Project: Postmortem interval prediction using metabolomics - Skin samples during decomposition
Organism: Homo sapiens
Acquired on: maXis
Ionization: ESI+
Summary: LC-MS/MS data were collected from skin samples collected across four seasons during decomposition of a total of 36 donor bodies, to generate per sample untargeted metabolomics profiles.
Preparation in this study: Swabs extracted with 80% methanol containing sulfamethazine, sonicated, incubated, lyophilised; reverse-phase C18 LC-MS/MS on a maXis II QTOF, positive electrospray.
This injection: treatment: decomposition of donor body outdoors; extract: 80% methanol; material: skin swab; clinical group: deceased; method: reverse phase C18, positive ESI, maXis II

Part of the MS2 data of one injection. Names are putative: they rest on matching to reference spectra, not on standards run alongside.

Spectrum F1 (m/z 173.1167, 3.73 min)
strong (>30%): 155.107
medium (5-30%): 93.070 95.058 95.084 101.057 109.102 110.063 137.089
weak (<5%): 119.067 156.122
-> C9H17O3+; most likely C9H16O3 as [M+H]+. No structure assigned. Confidence 0.93.
Assigned peaks: 93.070: C7H9+ loss of C2H8O3; 95.084: C7H11+ loss of C2H6O3; 109.102: C8H13+ loss of CH2O2 + H2O; 155.107: C9H15O2+ loss of H2O

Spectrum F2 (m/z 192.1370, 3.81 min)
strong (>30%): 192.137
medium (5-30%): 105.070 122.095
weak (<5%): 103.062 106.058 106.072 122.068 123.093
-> C12H18NO+; most likely C12H17NO as [M+H]+. No structure assigned. Confidence 0.96.
Structure candidates for C12H17NO [M+H]+, most likely first: N-Phenethylisobutyramide, CC(C)C(=O)NCCc1ccccc1: 0.24; C4 0 N-Acyl 2-phenylethylamine, CCCC(=O)NCCc1ccccc1: 0.13; other: 0.63
Assigned peaks: 105.070: C8H9+ loss of C4H9NO; 122.095: C8H12N+ loss of C4H6O; 192.137: precursor

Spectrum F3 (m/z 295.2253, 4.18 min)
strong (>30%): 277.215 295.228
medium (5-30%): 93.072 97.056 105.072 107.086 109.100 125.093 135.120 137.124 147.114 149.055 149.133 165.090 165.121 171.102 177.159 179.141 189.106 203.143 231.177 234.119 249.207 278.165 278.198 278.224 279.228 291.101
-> Composition C18H31O3+; not identified further. Confidence 0.98.
Assigned peaks: 107.086: C8H11+; 109.100: C8H13+; 149.133: C11H17+; 165.090: C10H13O2+; 171.102: C9H15O3+; 231.177: C16H23O+ loss of C2H8O2; 277.215: C18H29O2+ loss of H2O; 295.228: precursor

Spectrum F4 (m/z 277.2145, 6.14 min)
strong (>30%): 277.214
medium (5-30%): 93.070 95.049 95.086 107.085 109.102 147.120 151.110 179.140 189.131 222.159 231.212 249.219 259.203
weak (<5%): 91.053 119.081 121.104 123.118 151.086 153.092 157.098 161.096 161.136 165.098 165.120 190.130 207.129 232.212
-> Composition C18H29O2+; not identified further. Confidence 0.98.
Assigned peaks: 91.053: C7H7+; 93.070: C7H9+; 95.049: C6H7O+; 95.086: C7H11+; 107.085: C8H11+; 109.102: C8H13+; 123.118: C9H15+; 151.110: C10H15O+; 153.092: C9H13O2+; 161.096: C11H13O+; 231.212: C17H27+ loss of CH2O2; 249.219: C17H29O+ loss of CO; 259.203: C18H27O+ loss of H2O; 277.214: precursor

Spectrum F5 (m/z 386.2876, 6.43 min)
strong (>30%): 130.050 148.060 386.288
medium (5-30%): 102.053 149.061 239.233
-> [M+H]+ of C21H39NO5; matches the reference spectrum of CCCCCCCCCCCCCCCC(=O)NC(CCC(=O)O)C(=O)O. Branching and double-bond position are not determined by this spectrum.
Assigned peaks: 130.050: C5H8NO3+; 148.060: C5H10NO4+; 386.288: precursor

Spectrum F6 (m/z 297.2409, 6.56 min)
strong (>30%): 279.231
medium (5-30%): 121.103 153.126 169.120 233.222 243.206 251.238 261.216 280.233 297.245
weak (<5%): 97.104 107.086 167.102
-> C18H33O3+; most likely C18H32O3 as [M+H]+. No structure assigned. Confidence 0.90.
Assigned peaks: 107.086: C8H11+; 121.103: C9H13+; 153.126: C10H17O+; 251.238: C17H31O+ loss of CH2O2; 279.231: C18H31O2+ loss of H2O; 297.245: precursor

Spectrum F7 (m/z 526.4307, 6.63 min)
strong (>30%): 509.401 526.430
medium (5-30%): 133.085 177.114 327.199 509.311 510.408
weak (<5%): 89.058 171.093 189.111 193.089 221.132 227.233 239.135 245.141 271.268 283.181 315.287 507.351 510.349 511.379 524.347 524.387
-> C27H60NO8+; most likely C27H56O8 as [M+NH4]+. No structure assigned. Confidence 0.92.
Structure candidates for C27H56O8 [M+NH4]+, most likely first: CC(C)CCCCCCCCCCOCCOCCOCCOCCOCCOCCOCCO: 0.15; CCCCCCCCCCCCCOCCOCCOCCOCCOCCOCCOCCO: 0.13; other: 0.72
Assigned peaks: 189.111: C9H17O4+; 245.141: C12H21O5+; 327.199: C14H31O8+; 509.401: C27H57O8+ loss of NH3

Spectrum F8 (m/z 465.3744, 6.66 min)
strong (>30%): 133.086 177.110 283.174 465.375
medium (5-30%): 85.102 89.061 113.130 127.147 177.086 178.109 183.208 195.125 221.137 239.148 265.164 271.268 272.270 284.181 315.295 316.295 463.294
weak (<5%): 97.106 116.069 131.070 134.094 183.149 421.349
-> C25H53O7+; most likely C25H52O7 as [M+H]+. No structure assigned. Confidence 0.95.
Structure candidates for C25H52O7 [M+H]+, most likely first: CCCCCCCCCCCCCOCCOCCOCCOCCOCCOCCO: 0.34; CC(C)CCCCCCCCCCOCCOCCOCCOCCOCCOCCO: 0.13; other: 0.53
Assigned peaks: 85.102: C6H13+; 127.147: C9H19+; 131.070: C6H11O3+; 195.125: C8H19O5+; 239.148: C10H23O6+; 265.164: C12H25O6+; 283.174: C12H27O7+; 421.349: C23H49O6+ loss of C2H4O; 465.375: precursor

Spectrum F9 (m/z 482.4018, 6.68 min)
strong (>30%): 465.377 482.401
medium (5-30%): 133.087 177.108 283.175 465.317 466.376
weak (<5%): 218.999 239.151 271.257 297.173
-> Composition C25H56NO7+; not identified further. Confidence 0.94.
Assigned peaks: 283.175: C12H27O7+; 465.377: C25H53O7+ loss of NH3; 466.376: C24H52NO7+ loss of CH4; 482.401: precursor

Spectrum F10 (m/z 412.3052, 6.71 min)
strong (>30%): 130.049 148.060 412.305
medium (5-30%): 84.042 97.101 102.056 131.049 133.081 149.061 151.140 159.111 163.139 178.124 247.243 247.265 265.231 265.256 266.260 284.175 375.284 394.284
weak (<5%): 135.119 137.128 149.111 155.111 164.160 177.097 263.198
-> C23H42NO5+; most likely C23H41NO5 as [M+H]+. No structure assigned. Confidence 0.98.
Assigned peaks: 97.101: C7H13+; 102.056: C4H8NO2+; 130.049: C5H8NO3+; 131.049: C9H7O+; 135.119: C10H15+; 148.060: C5H10NO4+; 178.124: C11H16NO+; 247.243: C18H31+; 263.198: C17H27O2+; 412.305: precursor

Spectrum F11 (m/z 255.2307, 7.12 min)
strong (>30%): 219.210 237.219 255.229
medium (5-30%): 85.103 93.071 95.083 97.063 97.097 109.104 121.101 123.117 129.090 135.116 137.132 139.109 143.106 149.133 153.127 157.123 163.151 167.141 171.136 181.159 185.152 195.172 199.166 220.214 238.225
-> Composition C16H31O2+; not identified further. Confidence 1.00.
Assigned peaks: 85.103: C6H13+; 93.071: C7H9+; 97.063: C6H9O+; 121.101: C9H13+; 123.117: C9H15+; 129.090: C7H13O2+; 135.116: C10H15+; 137.132: C10H17+; 143.106: C8H15O2+; 153.127: C10H17O+; 157.123: C9H17O2+ loss of C7H14; 167.141: C11H19O+ loss of C5H12O; 181.159: C12H21O+ loss of C4H10O; 185.152: C11H21O2+ loss of C5H10; 195.172: C13H23O+ loss of C3H8O; 219.210: C16H27+ loss of 2 H2O; 237.219: C16H29O+ loss of H2O; 255.229: precursor

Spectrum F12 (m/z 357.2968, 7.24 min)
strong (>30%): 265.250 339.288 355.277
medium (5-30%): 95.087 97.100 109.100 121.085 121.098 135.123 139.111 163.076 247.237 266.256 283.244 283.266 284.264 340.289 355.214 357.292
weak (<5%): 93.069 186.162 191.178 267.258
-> C21H41O4+; most likely C21H40O4 as [M+H]+. No structure assigned. Class: Glycerolipids. Confidence 0.93.
Assigned peaks: 93.069: C7H9+; 95.087: C7H11+; 97.100: C7H13+; 109.100: C8H13+; 121.085: C5H13O3+; 139.111: C9H15O+; 191.178: C14H23+; 265.250: C18H33O+ loss of C3H8O3; 283.266: C18H35O2+ loss of C3H6O2; 339.288: C21H39O3+ loss of H2O

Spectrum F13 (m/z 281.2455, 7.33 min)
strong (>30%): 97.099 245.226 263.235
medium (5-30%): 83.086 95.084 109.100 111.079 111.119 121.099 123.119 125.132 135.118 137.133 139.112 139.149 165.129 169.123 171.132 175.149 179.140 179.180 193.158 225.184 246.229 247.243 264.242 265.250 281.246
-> Composition C18H33O2+; not identified further. Confidence 1.00.
Assigned peaks: 83.086: C6H11+; 95.084: C7H11+; 109.100: C8H13+; 111.079: C7H11O+; 123.119: C9H15+; 125.132: C9H17+; 135.118: C10H15+; 137.133: C10H17+; 139.112: C9H15O+; 139.149: C10H19+; 165.129: C11H17O+; 169.123: C10H17O2+; 179.180: C13H23+; 193.158: C13H21O+ loss of C5H12O; 225.184: C14H25O2+ loss of C4H8; 245.226: C18H29+ loss of 2 H2O; 263.235: C18H31O+ loss of H2O; 281.246: precursor

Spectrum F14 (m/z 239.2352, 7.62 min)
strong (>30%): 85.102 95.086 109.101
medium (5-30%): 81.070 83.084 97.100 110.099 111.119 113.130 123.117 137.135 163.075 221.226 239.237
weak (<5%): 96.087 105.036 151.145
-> Composition C16H31O+; not identified further. Confidence 1.00.
Assigned peaks: 81.070: C6H9+; 83.084: C6H11+; 85.102: C6H13+; 95.086: C7H11+; 97.100: C7H13+; 109.101: C8H13+; 111.119: C8H15+; 123.117: C9H15+; 221.226: C16H29+ loss of H2O; 239.237: precursor
